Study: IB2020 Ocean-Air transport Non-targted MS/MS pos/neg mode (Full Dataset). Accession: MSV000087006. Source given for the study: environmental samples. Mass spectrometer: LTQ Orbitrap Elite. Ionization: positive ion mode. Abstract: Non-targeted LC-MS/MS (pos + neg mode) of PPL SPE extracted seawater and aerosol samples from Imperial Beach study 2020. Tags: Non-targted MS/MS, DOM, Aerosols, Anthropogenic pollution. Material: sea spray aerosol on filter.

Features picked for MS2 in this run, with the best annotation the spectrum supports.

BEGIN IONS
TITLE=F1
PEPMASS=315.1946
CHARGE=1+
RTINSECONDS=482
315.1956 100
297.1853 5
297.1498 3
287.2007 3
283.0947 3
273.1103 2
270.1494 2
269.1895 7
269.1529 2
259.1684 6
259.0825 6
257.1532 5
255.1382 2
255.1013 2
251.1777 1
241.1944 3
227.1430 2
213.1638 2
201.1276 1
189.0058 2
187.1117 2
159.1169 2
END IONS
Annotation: The ion is C20H27O3+. Estimated probability 0.99.
Assigned peaks: 315.1956 C20H27O3+ (precursor) | 269.1895 C19H25O+ (CH2O2 lost) | 269.1529 C18H21O2+ (C2H6O lost) | 259.1684 C17H23O2+ (C3H4O lost) | 257.1532 C17H21O2+ (C3H6O lost) | 251.1777 C19H23+ (CH2O2 + H2O lost) | 241.1944 C18H25+ (C2H2O3 lost) | 227.1430 C16H19O+ (C4H8O2 lost) | 213.1638 C16H21+ (C4H6O3 lost) | 201.1276 C14H17O+ (C6H10O2 lost) | 187.1117 C13H15O+ (C7H12O2 lost) | 159.1169 C12H15+ (C8H12O3 lost)

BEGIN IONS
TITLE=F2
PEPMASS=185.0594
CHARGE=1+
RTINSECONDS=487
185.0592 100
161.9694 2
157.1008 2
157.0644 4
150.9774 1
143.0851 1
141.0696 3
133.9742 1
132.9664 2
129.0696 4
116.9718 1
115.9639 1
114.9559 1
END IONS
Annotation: The ion is C12H9O2+. Estimated probability 1.00.
Assigned peaks: 185.0592 C12H9O2+ (precursor) | 157.0644 C11H9O+ (CO lost) | 141.0696 C11H9+ (CO2 lost) | 129.0696 C10H9+ (C2O2 lost)

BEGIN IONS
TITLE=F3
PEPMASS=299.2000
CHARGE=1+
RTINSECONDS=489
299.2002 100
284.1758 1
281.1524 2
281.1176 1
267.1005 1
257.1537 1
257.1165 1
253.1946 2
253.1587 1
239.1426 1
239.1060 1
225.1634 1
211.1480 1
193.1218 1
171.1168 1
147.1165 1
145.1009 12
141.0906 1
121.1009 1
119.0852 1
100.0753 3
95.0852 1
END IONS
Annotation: The ion is C20H27O2+. Estimated probability 0.99.
Assigned peaks: 299.2002 C20H27O2+ (precursor) | 257.1537 C17H21O2+ (C3H6 lost) | 253.1946 C19H25+ (CH2O2 lost) | 253.1587 C18H21O+ (C2H6O lost) | 239.1426 C17H19O+ (C3H8O lost) | 225.1634 C17H21+ (C3H6O2 lost) | 211.1480 C16H19+ (C4H8O2 lost) | 193.1218 C12H17O2+ (C8H10 lost) | 171.1168 C13H15+ (C7H12O2 lost) | 147.1165 C11H15+ (C9H12O2 lost) | 145.1009 C11H13+ (C9H14O2 lost) | 141.0906 C8H13O2+ (C12H14 lost) | 121.1009 C9H13+ (C11H14O2 lost) | 119.0852 C9H11+ (C11H16O2 lost) | 95.0852 C7H11+
Candidates, with the chance of each: CC(C)(O)c1ccc2c(c1)CCC1C(C)(C(=O)O)CCCC21C as [M+H-H2O]+ (0.08) | C=CCc1ccc2c(c1)CCC1C(C)(C(=O)O)CCCC21C as [M+H]+ (0.03) | other (0.89)

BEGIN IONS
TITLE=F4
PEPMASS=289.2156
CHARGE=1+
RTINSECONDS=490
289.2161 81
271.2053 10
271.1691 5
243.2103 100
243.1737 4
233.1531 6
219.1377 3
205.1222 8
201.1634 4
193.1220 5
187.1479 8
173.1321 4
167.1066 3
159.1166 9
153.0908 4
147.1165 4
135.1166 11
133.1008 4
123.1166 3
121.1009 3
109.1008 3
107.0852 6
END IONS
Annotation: The ion is C19H29O2+. Estimated probability 1.00.
Assigned peaks: 289.2161 C19H29O2+ (precursor) | 271.2053 C19H27O+ (H2O lost) | 243.2103 C18H27+ (CH2O2 lost) | 233.1531 C15H21O2+ (C4H8 lost) | 205.1222 C13H17O2+ (C6H12 lost) | 201.1634 C15H21+ (C4H8O2 lost) | 193.1220 C12H17O2+ (C7H12 lost) | 187.1479 C14H19+ (C5H10O2 lost) | 159.1166 C12H15+ (C7H14O2 lost) | 153.0908 C9H13O2+ (C10H16 lost) | 135.1166 C10H15+ (C9H14O2 lost) | 107.0852 C8H11+ (C11H18O2 lost)

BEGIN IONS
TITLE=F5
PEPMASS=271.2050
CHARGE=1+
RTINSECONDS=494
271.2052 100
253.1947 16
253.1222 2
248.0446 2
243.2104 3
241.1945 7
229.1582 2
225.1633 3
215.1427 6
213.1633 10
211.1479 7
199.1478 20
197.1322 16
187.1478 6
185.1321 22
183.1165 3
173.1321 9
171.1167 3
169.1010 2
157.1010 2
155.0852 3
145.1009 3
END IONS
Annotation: The ion is C19H27O+. Estimated probability 1.00.
Assigned peaks: 271.2052 C19H27O+ (precursor) | 253.1947 C19H25+ (H2O lost) | 243.2104 C18H27+ (CO lost) | 241.1945 C18H25+ (CH2O lost) | 229.1582 C16H21O+ (C3H6 lost) | 225.1633 C17H21+ (C2H6O lost) | 215.1427 C15H19O+ (C4H8 lost) | 213.1633 C16H21+ (C3H6O lost) | 211.1479 C16H19+ (C3H8O lost) | 199.1478 C15H19+ (C4H8O lost) | 197.1322 C15H17+ (C4H10O lost) | 187.1478 C14H19+ (C5H8O lost) | 185.1321 C14H17+ (C5H10O lost) | 183.1165 C14H15+ (C5H12O lost) | 173.1321 C13H17+ (C6H10O lost) | 171.1167 C13H15+ (C6H12O lost) | 169.1010 C13H13+ (C6H14O lost) | 157.1010 C12H13+ (C7H14O lost) | 155.0852 C12H11+ (C7H16O lost) | 145.1009 C11H13+ (C8H14O lost)

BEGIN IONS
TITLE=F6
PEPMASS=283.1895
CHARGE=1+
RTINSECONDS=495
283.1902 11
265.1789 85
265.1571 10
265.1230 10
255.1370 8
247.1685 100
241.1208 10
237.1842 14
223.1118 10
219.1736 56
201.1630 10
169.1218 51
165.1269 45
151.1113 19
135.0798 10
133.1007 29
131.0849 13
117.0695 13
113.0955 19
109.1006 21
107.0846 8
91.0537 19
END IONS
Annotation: The ion is C16H27O4+. Estimated probability 0.98.
Assigned peaks: 283.1902 C16H27O4+ (precursor) | 265.1789 C16H25O3+ (H2O lost) | 247.1685 C16H23O2+ (2 H2O lost) | 237.1842 C15H25O2+ (CH2O2 lost) | 219.1736 C15H23O+ (CH2O2 + H2O lost) | 201.1630 C15H21+ (CH6O4 lost) | 169.1218 C10H17O2+ (C6H10O2 lost) | 165.1269 C11H17O+ (C5H10O3 lost) | 151.1113 C10H15O+ (C6H12O3 lost) | 135.0798 C9H11O+ (C7H16O3 lost) | 133.1007 C10H13+ (C6H14O4 lost) | 131.0849 C10H11+ (C6H16O4 lost) | 117.0695 C9H9+ (C7H18O4 lost) | 113.0955 C7H13O+ (C9H14O3 lost) | 109.1006 C8H13+ (C8H14O4 lost) | 107.0846 C8H11+ (C8H16O4 lost) | 91.0537 C7H7+ (C9H20O4 lost)

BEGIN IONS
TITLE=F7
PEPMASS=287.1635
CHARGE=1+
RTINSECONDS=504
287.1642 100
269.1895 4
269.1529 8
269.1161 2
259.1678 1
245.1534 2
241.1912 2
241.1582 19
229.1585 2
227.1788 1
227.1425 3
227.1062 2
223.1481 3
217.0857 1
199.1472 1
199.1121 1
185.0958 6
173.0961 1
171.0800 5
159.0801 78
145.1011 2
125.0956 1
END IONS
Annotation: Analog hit: 1,4a-dimethyl-9-oxo-7-propan-2-yl-3,4,10,10a-tetrahydro-2H-phenanthrene-1-carboxylic acid | CC(C)c1ccc2c(c1)C(=O)CC1C(C)(C(=O)O)CCCC21C | [M+H]+ | delta -28.0313 | -C2H4. Formula C18H22O3, [M+H]+. The link is tentative.
Assigned peaks: 287.1642 C18H23O3+ (precursor) | 241.1582 C17H21O+ (CH2O2 lost) | 227.1425 C16H19O+ (C2H4O2 lost) | 223.1481 C17H19+ (CH2O2 + H2O lost) | 199.1472 C15H19+ (C3H4O3 lost) | 199.1121 C14H15O+ (C4H8O2 lost) | 185.0958 C13H13O+ (C5H10O2 lost) | 173.0961 C12H13O+ (C6H10O2 lost) | 171.0800 C12H11O+ (C6H12O2 lost) | 159.0801 C11H11O+ (C7H12O2 lost) | 145.1011 C11H13+ (C7H10O3 lost)

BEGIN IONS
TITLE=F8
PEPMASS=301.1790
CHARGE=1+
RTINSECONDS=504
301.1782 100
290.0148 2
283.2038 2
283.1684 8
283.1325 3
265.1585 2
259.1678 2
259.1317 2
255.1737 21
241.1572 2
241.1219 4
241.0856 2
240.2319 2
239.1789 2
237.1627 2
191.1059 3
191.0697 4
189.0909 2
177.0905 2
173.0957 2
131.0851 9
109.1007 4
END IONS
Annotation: The ion is C19H25O3+. Estimated probability 1.00.
Assigned peaks: 301.1782 C19H25O3+ (precursor) | 283.1684 C19H23O2+ (H2O lost) | 265.1585 C19H21O+ (2 H2O lost) | 259.1678 C17H23O2+ (C2H2O lost) | 259.1317 C16H19O3+ (C3H6 lost) | 255.1737 C18H23O+ (CH2O2 lost) | 241.1572 C17H21O+ (C2H4O2 lost) | 241.1219 C16H17O2+ (C3H8O lost) | 239.1789 C18H23+ (CH2O3 lost) | 237.1627 C18H21+ (CH2O2 + H2O lost) | 191.1059 C12H15O2+ (C7H10O lost) | 191.0697 C11H11O3+ (C8H14 lost) | 189.0909 C12H13O2+ (C7H12O lost) | 177.0905 C11H13O2+ (C8H12O lost) | 173.0957 C12H13O+ (C7H12O2 lost) | 131.0851 C10H11+ (C9H14O3 lost) | 109.1007 C8H13+ (C11H12O3 lost)

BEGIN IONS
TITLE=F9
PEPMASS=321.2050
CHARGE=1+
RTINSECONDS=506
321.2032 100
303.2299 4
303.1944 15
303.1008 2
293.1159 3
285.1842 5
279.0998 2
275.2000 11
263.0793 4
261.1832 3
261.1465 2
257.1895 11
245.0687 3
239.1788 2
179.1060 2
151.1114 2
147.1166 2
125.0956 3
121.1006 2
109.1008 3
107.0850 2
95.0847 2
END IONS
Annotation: Ion C19H29O4+, likely [M+H]+ of C19H28O4; structure open. Estimated probability 0.76.
Assigned peaks: 321.2032 C19H29O4+ (precursor) | 303.1944 C19H27O3+ (H2O lost) | 285.1842 C19H25O2+ (2 H2O lost) | 275.2000 C18H27O2+ (CH2O2 lost) | 261.1832 C17H25O2+ (C2H4O2 lost) | 257.1895 C18H25O+ (CH2O2 + H2O lost) | 239.1788 C18H23+ (CH6O4 lost) | 179.1060 C11H15O2+ (C8H14O2 lost) | 151.1114 C10H15O+ (C9H14O3 lost) | 147.1166 C11H15+ (C8H14O4 lost) | 125.0956 C8H13O+ (C11H16O3 lost) | 121.1006 C9H13+ | 109.1008 C8H13+ | 107.0850 C8H11+ | 95.0847 C7H11+

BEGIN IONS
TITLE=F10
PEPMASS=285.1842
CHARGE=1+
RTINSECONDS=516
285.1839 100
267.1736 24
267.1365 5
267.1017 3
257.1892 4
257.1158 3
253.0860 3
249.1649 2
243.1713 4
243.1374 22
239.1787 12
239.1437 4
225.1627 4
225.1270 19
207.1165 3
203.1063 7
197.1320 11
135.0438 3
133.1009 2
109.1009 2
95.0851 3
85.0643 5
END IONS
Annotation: The ion is C19H25O2+. Estimated probability 1.00.
Assigned peaks: 285.1839 C19H25O2+ (precursor) | 267.1736 C19H23O+ (H2O lost) | 257.1892 C18H25O+ (CO lost) | 243.1374 C16H19O2+ (C3H6 lost) | 239.1787 C18H23+ (CH2O2 lost) | 225.1627 C17H21+ (C2H4O2 lost) | 225.1270 C16H17O+ (C3H8O lost) | 207.1165 C16H15+ (C3H10O2 lost) | 203.1063 C13H15O2+ (C6H10 lost) | 197.1320 C15H17+ (C4H8O2 lost) | 135.0438 C8H7O2+ (C11H18 lost) | 133.1009 C10H13+ (C9H12O2 lost) | 109.1009 C8H13+ (C11H12O2 lost) | 95.0851 C7H11+ (C12H14O2 lost) | 85.0643 C5H9O+

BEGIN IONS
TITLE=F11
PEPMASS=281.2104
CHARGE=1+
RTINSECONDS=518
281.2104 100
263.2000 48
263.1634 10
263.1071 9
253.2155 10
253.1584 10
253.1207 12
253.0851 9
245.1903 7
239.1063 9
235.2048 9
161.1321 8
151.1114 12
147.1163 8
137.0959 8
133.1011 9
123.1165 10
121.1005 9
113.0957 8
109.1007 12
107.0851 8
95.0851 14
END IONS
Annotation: The ion is C17H29O3+. Estimated probability 0.99.
Assigned peaks: 281.2104 C17H29O3+ (precursor) | 263.2000 C17H27O2+ (H2O lost) | 253.2155 C16H29O2+ (CO lost) | 235.2048 C16H27O+ (CH2O2 lost) | 161.1321 C12H17+ (C5H12O3 lost) | 151.1114 C10H15O+ (C7H14O2 lost) | 147.1163 C11H15+ (C6H14O3 lost) | 137.0959 C9H13O+ (C8H16O2 lost) | 133.1011 C10H13+ (C7H16O3 lost) | 123.1165 C9H15+ (C8H14O3 lost) | 121.1005 C9H13+ (C8H16O3 lost) | 113.0957 C7H13O+ (C10H16O2 lost) | 109.1007 C8H13+ (C9H16O3 lost) | 107.0851 C8H11+ (C9H18O3 lost) | 95.0851 C7H11+ (C10H18O3 lost)

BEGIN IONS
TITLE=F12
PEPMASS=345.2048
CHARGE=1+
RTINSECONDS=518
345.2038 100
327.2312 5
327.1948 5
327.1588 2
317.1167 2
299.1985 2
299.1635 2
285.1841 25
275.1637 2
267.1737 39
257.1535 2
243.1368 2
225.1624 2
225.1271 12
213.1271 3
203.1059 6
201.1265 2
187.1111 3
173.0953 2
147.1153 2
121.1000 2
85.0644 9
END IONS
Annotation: The ion is C21H29O4+. Class: Prenol lipids. Estimated probability 1.00.
Assigned peaks: 345.2038 C21H29O4+ (precursor) | 327.1948 C21H27O3+ (H2O lost) | 299.1635 C19H23O3+ (C2H6O lost) | 285.1841 C19H25O2+ (C2H4O2 lost) | 275.1637 C17H23O3+ (C4H6O lost) | 267.1737 C19H23O+ (C2H6O3 lost) | 257.1535 C17H21O2+ (C4H8O2 lost) | 243.1368 C16H19O2+ (C5H10O2 lost) | 225.1624 C17H21+ (C4H8O4 lost) | 225.1271 C16H17O+ (C5H12O3 lost) | 213.1271 C15H17O+ (C6H12O3 lost) | 203.1059 C13H15O2+ (C8H14O2 lost) | 201.1265 C14H17O+ (C7H12O3 lost) | 187.1111 C13H15O+ (C8H14O3 lost) | 173.0953 C12H13O+ (C9H16O3 lost) | 121.1000 C9H13+ | 85.0644 C5H9O+

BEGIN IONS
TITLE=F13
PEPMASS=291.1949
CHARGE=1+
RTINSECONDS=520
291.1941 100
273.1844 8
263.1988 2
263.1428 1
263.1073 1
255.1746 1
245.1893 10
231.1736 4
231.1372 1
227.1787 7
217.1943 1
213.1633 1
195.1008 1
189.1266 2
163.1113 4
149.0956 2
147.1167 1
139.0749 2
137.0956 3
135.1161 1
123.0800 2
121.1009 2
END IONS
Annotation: Ion C18H27O3+, likely [M+H]+ of C18H26O3; structure open. Estimated probability 0.82.
Assigned peaks: 291.1941 C18H27O3+ (precursor) | 273.1844 C18H25O2+ (H2O lost) | 263.1988 C17H27O2+ (CO lost) | 245.1893 C17H25O+ (CH2O2 lost) | 231.1736 C16H23O+ (C2H4O2 lost) | 231.1372 C15H19O2+ (C3H8O lost) | 227.1787 C17H23+ (CH2O2 + H2O lost) | 217.1943 C16H25+ (C2H2O3 lost) | 213.1633 C16H21+ (C2H6O3 lost) | 195.1008 C11H15O3+ (C7H12 lost) | 189.1266 C13H17O+ (C5H10O2 lost) | 163.1113 C11H15O+ (C7H12O2 lost) | 149.0956 C10H13O+ (C8H14O2 lost) | 147.1167 C11H15+ (C7H12O3 lost) | 139.0749 C8H11O2+ (C10H16O lost) | 137.0956 C9H13O+ (C9H14O2 lost) | 135.1161 C10H15+ (C8H12O3 lost) | 123.0800 C8H11O+ (C10H16O2 lost) | 121.1009 C9H13+ (C9H14O3 lost)
Candidates for C18H26O3 [M+H]+, with the chance of each: 15,16-bisnor-13-oxo-8(17),11Elabdadien-19-oic acid, C=C1CCC2C(C)(C(=O)O)CCCC2(C)C1C=CC(C)=O (0.12) | other (0.88)

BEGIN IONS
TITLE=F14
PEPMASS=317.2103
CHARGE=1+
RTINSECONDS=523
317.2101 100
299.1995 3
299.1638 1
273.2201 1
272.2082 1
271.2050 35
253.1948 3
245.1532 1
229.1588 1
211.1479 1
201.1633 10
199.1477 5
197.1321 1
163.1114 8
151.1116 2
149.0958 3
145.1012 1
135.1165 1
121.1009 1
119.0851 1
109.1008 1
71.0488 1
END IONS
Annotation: The ion is C20H29O3+. Class: Prenol lipids. Estimated probability 1.00.
Assigned peaks: 317.2101 C20H29O3+ (precursor) | 299.1995 C20H27O2+ (H2O lost) | 271.2050 C19H27O+ (CH2O2 lost) | 253.1948 C19H25+ (CH2O2 + H2O lost) | 201.1633 C15H21+ (C5H8O3 lost) | 199.1477 C15H19+ (C5H10O3 lost) | 163.1114 C11H15O+ (C9H14O2 lost) | 151.1116 C10H15O+ (C10H14O2 lost) | 149.0958 C10H13O+ (C10H16O2 lost) | 135.1165 C10H15+ (C10H14O3 lost) | 121.1009 C9H13+ (C11H16O3 lost)

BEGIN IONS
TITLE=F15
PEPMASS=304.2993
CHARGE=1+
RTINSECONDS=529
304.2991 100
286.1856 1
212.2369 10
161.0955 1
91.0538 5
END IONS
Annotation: The ion is C21H38N+. Class: Benzene and substituted derivatives. Estimated probability 1.00.
Assigned peaks: 304.2991 C21H38N+ (precursor) | 212.2369 C14H30N+ (C7H8 lost) | 91.0538 C7H7+

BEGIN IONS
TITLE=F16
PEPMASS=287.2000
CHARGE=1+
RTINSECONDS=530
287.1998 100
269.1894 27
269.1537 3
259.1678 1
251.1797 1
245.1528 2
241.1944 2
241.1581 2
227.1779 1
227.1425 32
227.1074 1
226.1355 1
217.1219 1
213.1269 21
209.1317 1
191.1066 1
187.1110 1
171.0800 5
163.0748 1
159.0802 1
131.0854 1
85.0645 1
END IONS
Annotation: Ion C19H27O2+, likely [M+H]+ of C19H26O2; structure open. Class: Prenol lipids. Estimated probability 0.91.
Assigned peaks: 287.1998 C19H27O2+ (precursor) | 269.1894 C19H25O+ (H2O lost) | 245.1528 C16H21O2+ (C3H6 lost) | 241.1944 C18H25+ (CH2O2 lost) | 241.1581 C17H21O+ (C2H6O lost) | 227.1779 C17H23+ (C2H4O2 lost) | 227.1425 C16H19O+ (C3H8O lost) | 213.1269 C15H17O+ (C4H10O lost) | 171.0800 C12H11O+ (C7H16O lost) | 85.0645 C5H9O+
Candidates for C19H26O2 [M+H]+, with the chance of each: 19-Nor-4-hydroxyabieta-8,11,13-trien-7-one, CC(C)c1ccc2c(c1)C(=O)CC1C(C)(O)CCCC21C (0.40) | 1,12-dihydroxy-20-norabieta-5(10),8,11,13-tetraene, CC(C)c1cc2c(cc1O)C1=C(CC2)C(C)(C)CCC1O (0.10) | COc1cc2c(cc1C(C)C)C=C1C(C)(O)CCCC12C (0.06) | other (0.44)

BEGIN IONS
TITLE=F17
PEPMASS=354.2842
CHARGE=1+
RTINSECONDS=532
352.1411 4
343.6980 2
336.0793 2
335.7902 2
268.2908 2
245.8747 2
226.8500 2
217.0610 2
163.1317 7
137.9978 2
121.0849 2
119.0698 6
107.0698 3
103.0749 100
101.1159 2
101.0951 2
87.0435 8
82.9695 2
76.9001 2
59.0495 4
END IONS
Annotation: Ion C17H40NO6+, likely [M+NH4]+ of C17H36O6; structure open. Class: Organooxygen compounds. Estimated probability 0.91.
Assigned peaks: 163.1317 C8H19O3+ (C9H21NO3 lost) | 119.0698 C5H11O3+ | 103.0749 C5H11O2+ | 87.0435 C4H7O2+
Candidates for C17H36O6 [M+NH4]+, with the chance of each: CCCCOCCOCCOCOCCOCCOCCCC (0.42) | other (0.58)

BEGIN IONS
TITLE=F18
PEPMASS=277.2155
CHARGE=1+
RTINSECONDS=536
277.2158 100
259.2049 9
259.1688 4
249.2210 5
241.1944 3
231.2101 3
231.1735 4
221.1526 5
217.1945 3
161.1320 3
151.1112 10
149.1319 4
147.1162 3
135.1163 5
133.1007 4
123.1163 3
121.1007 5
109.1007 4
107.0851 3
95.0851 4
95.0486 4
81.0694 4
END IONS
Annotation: The ion is C18H29O2+. Estimated probability 1.00.
Assigned peaks: 277.2158 C18H29O2+ (precursor) | 259.2049 C18H27O+ (H2O lost) | 249.2210 C17H29O+ (CO lost) | 241.1944 C18H25+ (2 H2O lost) | 231.2101 C17H27+ (CH2O2 lost) | 231.1735 C16H23O+ (C2H6O lost) | 221.1526 C14H21O2+ (C4H8 lost) | 217.1945 C16H25+ (C2H4O2 lost) | 161.1320 C12H17+ (C6H12O2 lost) | 151.1112 C10H15O+ (C8H14O lost) | 149.1319 C11H17+ (C7H12O2 lost) | 147.1162 C11H15+ (C7H14O2 lost) | 135.1163 C10H15+ (C8H14O2 lost) | 133.1007 C10H13+ (C8H16O2 lost) | 123.1163 C9H15+ (C9H14O2 lost) | 121.1007 C9H13+ (C9H16O2 lost) | 109.1007 C8H13+ (C10H16O2 lost) | 107.0851 C8H11+ (C10H18O2 lost) | 95.0851 C7H11+ (C11H18O2 lost) | 95.0486 C6H7O+ (C12H22O lost) | 81.0694 C6H9+ (C12H20O2 lost)

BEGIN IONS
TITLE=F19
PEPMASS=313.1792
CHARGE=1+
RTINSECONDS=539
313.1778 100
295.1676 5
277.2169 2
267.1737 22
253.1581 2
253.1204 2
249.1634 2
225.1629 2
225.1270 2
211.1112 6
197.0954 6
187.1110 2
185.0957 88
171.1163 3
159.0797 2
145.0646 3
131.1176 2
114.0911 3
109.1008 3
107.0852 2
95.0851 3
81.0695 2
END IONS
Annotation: The ion is C20H25O3+. Class: Prenol lipids. Estimated probability 1.00.
Assigned peaks: 313.1778 C20H25O3+ (precursor) | 295.1676 C20H23O2+ (H2O lost) | 267.1737 C19H23O+ (CH2O2 lost) | 211.1112 C15H15O+ (C5H10O2 lost) | 197.0954 C14H13O+ (C6H12O2 lost) | 185.0957 C13H13O+ (C7H12O2 lost)

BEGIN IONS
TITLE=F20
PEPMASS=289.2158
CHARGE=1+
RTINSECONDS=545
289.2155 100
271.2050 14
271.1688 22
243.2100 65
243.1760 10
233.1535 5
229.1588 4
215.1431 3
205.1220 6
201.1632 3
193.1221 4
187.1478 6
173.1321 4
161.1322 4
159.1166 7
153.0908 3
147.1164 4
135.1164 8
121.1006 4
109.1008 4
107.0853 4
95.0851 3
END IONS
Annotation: The ion is C19H29O2+. Estimated probability 1.00.
Assigned peaks: 289.2155 C19H29O2+ (precursor) | 271.2050 C19H27O+ (H2O lost) | 243.2100 C18H27+ (CH2O2 lost) | 233.1535 C15H21O2+ (C4H8 lost) | 229.1588 C16H21O+ (C3H8O lost) | 215.1431 C15H19O+ (C4H10O lost) | 205.1220 C13H17O2+ (C6H12 lost) | 201.1632 C15H21+ (C4H8O2 lost) | 193.1221 C12H17O2+ (C7H12 lost) | 187.1478 C14H19+ (C5H10O2 lost) | 173.1321 C13H17+ (C6H12O2 lost) | 161.1322 C12H17+ (C7H12O2 lost) | 159.1166 C12H15+ (C7H14O2 lost) | 153.0908 C9H13O2+ (C10H16 lost) | 147.1164 C11H15+ (C8H14O2 lost) | 135.1164 C10H15+ (C9H14O2 lost) | 121.1006 C9H13+ (C10H16O2 lost) | 109.1008 C8H13+ (C11H16O2 lost) | 107.0853 C8H11+ (C11H18O2 lost) | 95.0851 C7H11+ (C12H18O2 lost)
